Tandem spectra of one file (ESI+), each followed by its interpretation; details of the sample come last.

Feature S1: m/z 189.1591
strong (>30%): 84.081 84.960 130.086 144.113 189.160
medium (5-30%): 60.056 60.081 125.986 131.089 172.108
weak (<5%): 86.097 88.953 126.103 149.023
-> Ion formula C9H21N2O2+; adduct and structure open. Likely class: Carboxylic acids and derivatives. Confidence 1.00. Eluted at 1.2 min.
Peak assignments: m/z 60.081 C3H10N+ | m/z 84.081 C5H10N+ | m/z 130.086 C6H12NO2+ (C3H9N lost) | m/z 189.160 C9H21N2O2+ precursor

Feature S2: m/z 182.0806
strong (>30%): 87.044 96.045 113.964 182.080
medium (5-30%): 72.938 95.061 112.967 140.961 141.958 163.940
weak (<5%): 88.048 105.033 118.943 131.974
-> Ion formula C9H12NO3+; adduct and structure open. Confidence 0.98. Eluted at 1.3 min.
Peak assignments: m/z 87.044 C4H7O2+ (C5H5NO lost) | m/z 96.045 C5H6NO+ (C4H6O2 lost) | m/z 105.033 C7H5O+ (C2H7NO2 lost) | m/z 182.080 C9H12NO3+ precursor

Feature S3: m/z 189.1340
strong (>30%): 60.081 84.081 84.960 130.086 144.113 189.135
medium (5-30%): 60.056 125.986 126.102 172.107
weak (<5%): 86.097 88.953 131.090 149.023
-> Ion formula C7H17N4O2+; adduct and structure open. Likely class: Carboxylic acids and derivatives. Confidence 1.00. Eluted at 1.2 min.
Peak assignments: m/z 60.081 C3H10N+ | m/z 84.081 C5H10N+ | m/z 126.102 C6H12N3+ (CH5NO2 lost) | m/z 130.086 C6H12NO2+ (CH5N3 lost) | m/z 144.113 C6H14N3O+ (CH3NO lost) | m/z 172.107 C7H14N3O2+ (NH3 lost) | m/z 189.135 C7H17N4O2+ precursor

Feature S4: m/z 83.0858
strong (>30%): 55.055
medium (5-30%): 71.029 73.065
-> Ion formula C6H11+; adduct and structure open. Confidence 0.99. Eluted at 0.3 min.
Peak assignments: m/z 55.055 C4H7+ (C2H4 lost)

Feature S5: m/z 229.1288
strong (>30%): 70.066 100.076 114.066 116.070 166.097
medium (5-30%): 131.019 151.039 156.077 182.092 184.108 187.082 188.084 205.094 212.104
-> Tentative: N(delta)-(5-Methyl-4-oxo-2-imidazolin-2-yl)ornithine (C9H16N4O3, [M+H]+), CC1N=C(NCCCC(N)C(=O)O)NC1=O, or a close isomer. The spectrum does not separate it from Cc1[nH]c(NCCCC(N)C(=O)O)nc1O. Compound class: Organic acids and derivatives > Carboxylic acids and derivatives. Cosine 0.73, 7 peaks. Eluted at 1.3 min.
Peak assignments: m/z 70.066 C4H8N+ | m/z 114.066 C4H8N3O+ | m/z 116.070 C5H10NO2+ | m/z 166.097 C8H12N3O+ (CH5NO2 lost) | m/z 184.108 C8H14N3O2+ (CH3NO lost) | m/z 212.104 C9H14N3O3+ (NH3 lost)

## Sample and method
Listed for the study as a whole: Bacteria, Fungi
Mass spectrometer: Q Exactive Plus
Preparation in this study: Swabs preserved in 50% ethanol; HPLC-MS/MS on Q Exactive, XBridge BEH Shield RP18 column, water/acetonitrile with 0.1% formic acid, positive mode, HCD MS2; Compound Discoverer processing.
Material: building material coupon swab
Setting: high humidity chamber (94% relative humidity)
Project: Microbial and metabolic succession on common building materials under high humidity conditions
